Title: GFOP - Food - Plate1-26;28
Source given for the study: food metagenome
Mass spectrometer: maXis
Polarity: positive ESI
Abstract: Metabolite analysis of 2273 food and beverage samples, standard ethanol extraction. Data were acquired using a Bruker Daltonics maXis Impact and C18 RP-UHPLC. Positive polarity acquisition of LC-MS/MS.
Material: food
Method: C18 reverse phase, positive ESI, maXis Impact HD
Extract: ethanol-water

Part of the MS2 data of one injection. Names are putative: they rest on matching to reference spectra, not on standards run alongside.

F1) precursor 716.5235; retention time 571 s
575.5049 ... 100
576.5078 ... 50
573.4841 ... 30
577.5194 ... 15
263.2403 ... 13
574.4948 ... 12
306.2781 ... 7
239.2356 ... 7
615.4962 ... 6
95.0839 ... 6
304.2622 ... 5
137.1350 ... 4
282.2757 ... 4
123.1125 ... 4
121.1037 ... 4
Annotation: [M+H]+ of PE 34:2, C39H74NO8P (rule-based lipid annotation).

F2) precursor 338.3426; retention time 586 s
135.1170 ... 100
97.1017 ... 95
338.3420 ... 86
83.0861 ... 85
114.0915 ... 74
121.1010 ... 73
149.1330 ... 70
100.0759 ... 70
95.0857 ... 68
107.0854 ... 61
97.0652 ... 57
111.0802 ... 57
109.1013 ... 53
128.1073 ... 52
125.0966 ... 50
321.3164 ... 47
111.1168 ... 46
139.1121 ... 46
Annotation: Ion formula C22H44NO+; adduct and structure open. Class: Fatty Acyls.

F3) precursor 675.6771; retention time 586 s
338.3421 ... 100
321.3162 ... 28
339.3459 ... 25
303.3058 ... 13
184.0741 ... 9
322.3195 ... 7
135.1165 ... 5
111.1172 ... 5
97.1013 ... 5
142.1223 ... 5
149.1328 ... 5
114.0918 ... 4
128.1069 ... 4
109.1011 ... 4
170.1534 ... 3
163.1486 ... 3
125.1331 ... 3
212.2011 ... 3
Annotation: Ion formula C44H87N2O2+; adduct and structure open. Class: Fatty Acyls.

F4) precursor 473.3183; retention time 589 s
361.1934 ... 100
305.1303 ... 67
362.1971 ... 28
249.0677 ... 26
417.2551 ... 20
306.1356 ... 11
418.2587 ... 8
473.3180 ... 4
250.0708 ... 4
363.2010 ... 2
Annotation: Likely formula C29H45O3P ([M+H]+, ion C29H46O3P+). Class: Benzene and substituted derivatives.
Chance of each structure for C29H45O3P [M+H]+: CC(C)(C)c1ccc(OP(C)(=O)Oc2ccc(C(C)(C)C)cc2C(C)(C)C)c(C(C)(C)C)c1, p=25%; bis(2,4-ditert-butylphenyl) methyl phosphite, COP(Oc1ccc(C(C)(C)C)cc1C(C)(C)C)Oc1ccc(C(C)(C)C)cc1C(C)(C)C, p=14%; Cc1cc(C(C)(C)C)c(OP(O)Oc2ccc(C(C)(C)C)cc2C(C)(C)C)c(C(C)(C)C)c1, p=11%; other, p=50%

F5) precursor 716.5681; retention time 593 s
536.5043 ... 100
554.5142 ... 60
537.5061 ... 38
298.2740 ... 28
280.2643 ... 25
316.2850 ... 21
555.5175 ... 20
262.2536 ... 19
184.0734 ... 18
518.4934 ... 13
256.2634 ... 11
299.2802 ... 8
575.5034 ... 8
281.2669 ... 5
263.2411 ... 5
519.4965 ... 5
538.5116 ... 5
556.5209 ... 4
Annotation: Likely formula C40H77NO9 ([M+H]+, ion C40H78NO9+). Class: Fatty Acyls.

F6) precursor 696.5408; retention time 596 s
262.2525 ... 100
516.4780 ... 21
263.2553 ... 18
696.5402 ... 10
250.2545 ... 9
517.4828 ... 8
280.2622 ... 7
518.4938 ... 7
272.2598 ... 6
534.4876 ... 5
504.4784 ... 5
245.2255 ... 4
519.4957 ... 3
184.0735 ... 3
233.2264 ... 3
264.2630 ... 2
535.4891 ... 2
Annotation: Likely formula C40H73NO8 ([M+H]+, ion C40H74NO8+). Class: Sphingolipids.

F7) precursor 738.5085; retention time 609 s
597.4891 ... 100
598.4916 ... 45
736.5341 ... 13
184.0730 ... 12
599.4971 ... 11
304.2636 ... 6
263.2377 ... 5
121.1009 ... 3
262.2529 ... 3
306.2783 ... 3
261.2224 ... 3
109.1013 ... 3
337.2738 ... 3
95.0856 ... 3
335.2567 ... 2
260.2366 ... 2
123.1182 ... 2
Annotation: Ion formula C41H73NO8P+; adduct and structure open. Class: Glycerophospholipids.

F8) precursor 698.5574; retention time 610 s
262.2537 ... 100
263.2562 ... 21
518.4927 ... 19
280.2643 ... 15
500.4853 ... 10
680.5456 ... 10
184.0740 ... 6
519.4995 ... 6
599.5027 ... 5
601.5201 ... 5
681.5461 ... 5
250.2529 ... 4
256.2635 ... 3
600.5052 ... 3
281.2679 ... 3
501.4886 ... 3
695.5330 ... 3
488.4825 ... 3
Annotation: Likely formula C40H75NO8 ([M+H]+, ion C40H76NO8+). Class: Sphingolipids.

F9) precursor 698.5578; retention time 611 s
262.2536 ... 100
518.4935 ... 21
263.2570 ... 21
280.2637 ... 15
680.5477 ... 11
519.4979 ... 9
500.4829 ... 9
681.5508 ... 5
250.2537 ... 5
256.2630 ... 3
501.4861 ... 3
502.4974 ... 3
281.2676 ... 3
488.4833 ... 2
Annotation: Likely formula C40H75NO8 ([M+H]+, ion C40H76NO8+).

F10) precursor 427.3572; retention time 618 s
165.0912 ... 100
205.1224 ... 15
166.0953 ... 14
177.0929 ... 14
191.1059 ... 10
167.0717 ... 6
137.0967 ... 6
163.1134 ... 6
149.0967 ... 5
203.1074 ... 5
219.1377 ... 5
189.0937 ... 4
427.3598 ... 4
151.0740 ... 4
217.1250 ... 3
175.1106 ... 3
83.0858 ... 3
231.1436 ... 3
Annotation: Ion formula C29H47O2+; adduct and structure open.
Chance of each structure for C29H46O2 [M+H]+: CC(C)=CCCC(C)=CCCC(C)CCCC1(C)CCc2c(C)c(O)c(C)c(C)c2O1, p=48%; other, p=52%

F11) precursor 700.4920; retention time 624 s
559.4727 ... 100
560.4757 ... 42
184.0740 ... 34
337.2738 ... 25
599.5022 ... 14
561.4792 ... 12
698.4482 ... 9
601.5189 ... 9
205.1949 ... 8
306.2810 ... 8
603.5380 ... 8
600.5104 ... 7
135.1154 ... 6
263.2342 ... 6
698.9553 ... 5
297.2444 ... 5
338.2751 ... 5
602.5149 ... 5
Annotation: Ion formula C38H71NO8P+; adduct and structure open. Class: Glycerophospholipids.

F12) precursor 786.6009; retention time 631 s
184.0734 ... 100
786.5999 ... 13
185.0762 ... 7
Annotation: Ion formula C44H85NO8P+; adduct and structure open. Class: Glycerophospholipids.

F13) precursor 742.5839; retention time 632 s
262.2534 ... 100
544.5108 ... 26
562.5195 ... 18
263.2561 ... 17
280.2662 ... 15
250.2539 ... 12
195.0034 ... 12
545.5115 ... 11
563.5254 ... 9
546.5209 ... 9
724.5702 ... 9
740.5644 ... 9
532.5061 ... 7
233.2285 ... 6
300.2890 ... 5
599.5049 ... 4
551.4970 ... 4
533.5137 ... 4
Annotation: Likely formula C42H79NO9 ([M+H]+, ion C42H80NO9+).

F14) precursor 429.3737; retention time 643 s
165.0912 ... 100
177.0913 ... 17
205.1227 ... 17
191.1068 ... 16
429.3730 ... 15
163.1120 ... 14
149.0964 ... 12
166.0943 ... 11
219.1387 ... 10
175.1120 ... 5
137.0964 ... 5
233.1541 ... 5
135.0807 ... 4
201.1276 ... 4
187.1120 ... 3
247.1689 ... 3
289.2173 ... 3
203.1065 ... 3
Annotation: Ion formula C29H49O2+; adduct and structure open. Class: Prenol lipids.

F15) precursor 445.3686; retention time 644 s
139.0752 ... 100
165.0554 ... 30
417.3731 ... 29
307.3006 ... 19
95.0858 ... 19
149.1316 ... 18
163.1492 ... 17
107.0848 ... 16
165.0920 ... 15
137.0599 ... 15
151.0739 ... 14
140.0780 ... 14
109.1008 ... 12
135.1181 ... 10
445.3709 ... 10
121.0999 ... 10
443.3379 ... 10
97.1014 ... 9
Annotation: Ion formula C29H49O3+; adduct and structure open.
Chance of each structure for C29H48O3 [M+H]+: Cc1c(C)c2c(c(C=O)c1O)CCC(C)(CCCC(C)CCCC(C)CCCC(C)C)O2, p=8%; CC(=CCC1=C(C)C(=O)C2(C)OC2(C)C1=O)CCCC(C)CCCC(C)CCCC(C)C, p=4%; other, p=88%

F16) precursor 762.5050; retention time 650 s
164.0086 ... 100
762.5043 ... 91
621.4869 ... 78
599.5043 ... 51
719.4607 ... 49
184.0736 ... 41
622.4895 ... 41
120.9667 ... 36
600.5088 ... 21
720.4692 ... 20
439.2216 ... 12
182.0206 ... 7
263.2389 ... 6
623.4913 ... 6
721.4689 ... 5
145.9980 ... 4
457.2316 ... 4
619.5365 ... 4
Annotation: Ion formula C41H74NNaO8P+; adduct and structure open. Class: Glycerophospholipids.

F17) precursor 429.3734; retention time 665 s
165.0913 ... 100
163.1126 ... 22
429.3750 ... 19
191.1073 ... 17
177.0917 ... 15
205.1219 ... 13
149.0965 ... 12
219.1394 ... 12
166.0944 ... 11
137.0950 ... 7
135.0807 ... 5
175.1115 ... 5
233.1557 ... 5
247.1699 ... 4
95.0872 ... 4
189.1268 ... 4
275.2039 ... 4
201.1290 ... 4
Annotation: Ion formula C29H49O2+; adduct and structure open. Class: Prenol lipids.

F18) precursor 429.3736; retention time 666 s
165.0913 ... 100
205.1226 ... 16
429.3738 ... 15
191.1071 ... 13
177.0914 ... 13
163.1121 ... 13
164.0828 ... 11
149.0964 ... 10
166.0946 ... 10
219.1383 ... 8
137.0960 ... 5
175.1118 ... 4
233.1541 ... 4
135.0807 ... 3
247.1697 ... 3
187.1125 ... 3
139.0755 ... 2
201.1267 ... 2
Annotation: Ion formula C29H49O2+; adduct and structure open. Class: Prenol lipids.

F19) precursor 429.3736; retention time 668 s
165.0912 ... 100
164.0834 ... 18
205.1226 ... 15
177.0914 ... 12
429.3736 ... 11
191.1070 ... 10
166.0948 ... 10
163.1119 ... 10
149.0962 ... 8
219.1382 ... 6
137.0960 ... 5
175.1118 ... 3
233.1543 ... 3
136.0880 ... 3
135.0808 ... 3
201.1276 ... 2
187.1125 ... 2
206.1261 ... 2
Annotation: Ion formula C29H49O2+; adduct and structure open. Class: Prenol lipids.

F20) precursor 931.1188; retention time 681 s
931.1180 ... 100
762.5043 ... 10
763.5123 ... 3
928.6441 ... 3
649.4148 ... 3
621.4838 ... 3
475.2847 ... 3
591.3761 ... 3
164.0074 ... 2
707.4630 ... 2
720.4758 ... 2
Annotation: Not annotated.

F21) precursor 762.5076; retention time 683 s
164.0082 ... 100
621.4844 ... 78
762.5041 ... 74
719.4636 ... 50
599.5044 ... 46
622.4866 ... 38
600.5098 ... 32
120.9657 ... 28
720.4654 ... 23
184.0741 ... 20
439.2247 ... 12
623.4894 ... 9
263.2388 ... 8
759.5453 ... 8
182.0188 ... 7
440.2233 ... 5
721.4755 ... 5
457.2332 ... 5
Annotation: Ion formula C41H74NNaO8P+; adduct and structure open. Class: Glycerophospholipids.

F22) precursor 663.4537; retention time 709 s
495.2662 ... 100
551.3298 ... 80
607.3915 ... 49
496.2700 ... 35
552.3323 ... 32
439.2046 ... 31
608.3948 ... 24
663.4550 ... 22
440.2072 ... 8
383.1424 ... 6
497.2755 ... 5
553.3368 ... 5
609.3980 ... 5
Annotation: Putatively Tris(2,4-di-tert-butylphenyl)phosphate (C42H63O4P, [M+H]+): CC(C)(C)c1ccc(OP(=O)(Oc2ccc(C(C)(C)C)cc2C(C)(C)C)Oc2ccc(C(C)(C)C)cc2C(C)(C)C)c(C(C)(C)C)c1

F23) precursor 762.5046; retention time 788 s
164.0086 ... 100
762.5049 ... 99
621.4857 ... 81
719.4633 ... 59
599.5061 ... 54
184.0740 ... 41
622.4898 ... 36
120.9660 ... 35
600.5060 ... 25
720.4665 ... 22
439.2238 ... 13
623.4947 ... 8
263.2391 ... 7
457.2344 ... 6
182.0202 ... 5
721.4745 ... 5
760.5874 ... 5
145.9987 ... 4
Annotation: Ion formula C41H74NNaO8P+; adduct and structure open. Class: Glycerophospholipids.

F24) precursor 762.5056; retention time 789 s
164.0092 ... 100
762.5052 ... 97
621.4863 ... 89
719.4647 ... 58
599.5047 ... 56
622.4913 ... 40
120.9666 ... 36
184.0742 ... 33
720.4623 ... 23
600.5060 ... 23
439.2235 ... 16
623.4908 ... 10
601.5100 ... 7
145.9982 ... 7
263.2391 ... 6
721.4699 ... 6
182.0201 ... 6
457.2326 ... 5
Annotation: Ion formula C41H74NNaO8P+; adduct and structure open. Class: Glycerophospholipids.
